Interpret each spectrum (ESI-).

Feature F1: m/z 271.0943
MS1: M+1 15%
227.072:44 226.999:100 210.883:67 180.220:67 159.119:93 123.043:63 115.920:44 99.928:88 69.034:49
No confident match or formula. tR 470 s. CE 15.

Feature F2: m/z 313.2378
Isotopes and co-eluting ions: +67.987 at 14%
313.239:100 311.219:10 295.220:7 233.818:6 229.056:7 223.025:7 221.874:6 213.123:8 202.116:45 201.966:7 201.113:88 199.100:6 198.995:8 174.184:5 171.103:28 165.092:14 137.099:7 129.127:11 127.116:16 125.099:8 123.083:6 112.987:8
Likely formula C18H34O4 ([M-H]-, ion C18H33O4-). Confidence 0.99. tR 484 s. CE 15.
Peak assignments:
  313.239 precursor
  201.113 C10H17O4-
  171.103 C9H15O3-
  165.092 C10H13O2-

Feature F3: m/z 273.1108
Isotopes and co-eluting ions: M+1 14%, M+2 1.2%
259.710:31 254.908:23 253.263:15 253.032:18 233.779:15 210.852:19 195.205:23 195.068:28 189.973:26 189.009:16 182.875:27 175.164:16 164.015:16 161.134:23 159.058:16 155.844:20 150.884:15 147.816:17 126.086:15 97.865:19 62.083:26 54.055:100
Not annotated. tR 486 s. CE 15.

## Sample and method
Acquired on: Waters SYNAPT G2-S
